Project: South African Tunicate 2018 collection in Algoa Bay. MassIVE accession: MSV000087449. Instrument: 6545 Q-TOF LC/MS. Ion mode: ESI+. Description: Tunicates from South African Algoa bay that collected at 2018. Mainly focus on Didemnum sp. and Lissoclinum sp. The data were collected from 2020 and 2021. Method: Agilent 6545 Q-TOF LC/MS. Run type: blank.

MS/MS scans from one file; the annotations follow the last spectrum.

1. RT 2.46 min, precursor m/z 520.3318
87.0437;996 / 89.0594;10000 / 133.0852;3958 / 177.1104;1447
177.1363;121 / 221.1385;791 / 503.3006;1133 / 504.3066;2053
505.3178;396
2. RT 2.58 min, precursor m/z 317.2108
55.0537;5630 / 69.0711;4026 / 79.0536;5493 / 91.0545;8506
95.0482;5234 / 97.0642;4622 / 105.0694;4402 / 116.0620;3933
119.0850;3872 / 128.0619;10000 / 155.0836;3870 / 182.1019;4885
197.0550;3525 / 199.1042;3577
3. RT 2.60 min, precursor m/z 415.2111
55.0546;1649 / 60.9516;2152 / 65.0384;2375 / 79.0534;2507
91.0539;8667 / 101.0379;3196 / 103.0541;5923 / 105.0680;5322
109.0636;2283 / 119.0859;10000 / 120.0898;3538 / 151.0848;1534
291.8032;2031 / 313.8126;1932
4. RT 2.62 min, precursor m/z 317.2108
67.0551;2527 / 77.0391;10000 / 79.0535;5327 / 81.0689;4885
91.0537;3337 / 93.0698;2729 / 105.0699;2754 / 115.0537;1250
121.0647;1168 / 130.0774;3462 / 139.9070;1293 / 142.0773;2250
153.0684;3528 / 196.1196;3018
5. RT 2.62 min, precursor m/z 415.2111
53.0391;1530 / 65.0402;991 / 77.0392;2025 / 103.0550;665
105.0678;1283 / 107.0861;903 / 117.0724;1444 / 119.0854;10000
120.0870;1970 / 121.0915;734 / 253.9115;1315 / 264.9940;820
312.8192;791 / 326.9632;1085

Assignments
1 (520.3318): Level 3: C22H46O12 | [M+NH4]+ | undecaethylene glycol or isomer | OCCOCCOCCOCCOCCOCCOCCOCCOCCOCCOCCO.
Peaks: 221.1385 C10H21O5+; 133.0852 C6H13O3+; 89.0594 C4H9O2+; 87.0437 C4H7O2+
2 (317.2108): The ion is C20H29O3+. Estimated probability 0.99.
Candidates, with the chance of each: PGI2, CCCCCC(O)C=CC1C(O)CC2OC(=CCCCC(=O)O)CC21 as [M+H-2H2O]+ 0.09; 15-deoxy-PGJ2, CCCCCC=CC=C1C(=O)C=CC1CC=CCCCC(=O)O as [M+H]+ 0.05; none of these 0.86
Peaks: 128.0619 C10H8+•; 119.0850 C9H11+; 116.0620 C9H8+•; 105.0694 C8H9+; 97.0642 C6H9O+; 95.0482 C6H7O+; 91.0545 C7H7+; 79.0536 C6H7+; 55.0537 C4H7+
3 (415.2111): The ion is C24H31O6+.
Candidates, with the chance of each: Schizandrin, COc1cc2c(c(OC)c1OC)-c1c(cc(OC)c(OC)c1OC)CC(C)(O)C(C)C2 as [M+H-H2O]+ 0.11; CC1CC=C2C13CC1(O)OC(OCC2(C)C1(C)O)C3OC(=O)CCc1ccccc1 as [M+H]+ 0.03; none of these 0.86
Peaks: 119.0859 C9H11+; 103.0541 C8H7+; 101.0379 C8H5+; 91.0539 C7H7+; 79.0534 C6H7+; 65.0384 C5H5+; 55.0546 C4H7+
4 (317.2108): The ion is C20H29O3+. Estimated probability 0.95.
Candidates, with the chance of each: Cinerin i, CC=CCC1=C(C)C(OC(=O)C2C(C=C(C)C)C2(C)C)CC1=O as [M+H]+ 0.06; PGI2, CCCCCC(O)C=CC1C(O)CC2OC(=CCCCC(=O)O)CC21 as [M+H-2H2O]+ 0.05; CC12CCCC1C1CCC3=CC(=O)C(OC=O)CC3(C)C1CC2 as [M+H]+ 0.05; none of these 0.84
Peaks: 142.0773 C11H10+•; 130.0774 C10H10+•; 121.0647 C8H9O+; 115.0537 C9H7+; 105.0699 C8H9+; 93.0698 C7H9+; 91.0537 C7H7+; 81.0689 C6H9+; 79.0535 C6H7+; 77.0391 C6H5+; 67.0551 C5H7+
5 (415.2111): The ion is C24H31O6+.
Candidates for C24H32O7 [M+H-H2O]+, with the chance of each: Gelomulide O, CC(=O)OC1CC(OC(C)=O)C2(C)C(CCC34OC3C3=C(C)C(=O)OC3CC42)C1(C)C 0.11; none of these 0.89
Peaks: 119.0854 C9H11+; 107.0861 C8H11+; 103.0550 C8H7+; 77.0392 C6H5+; 53.0391 C4H5+
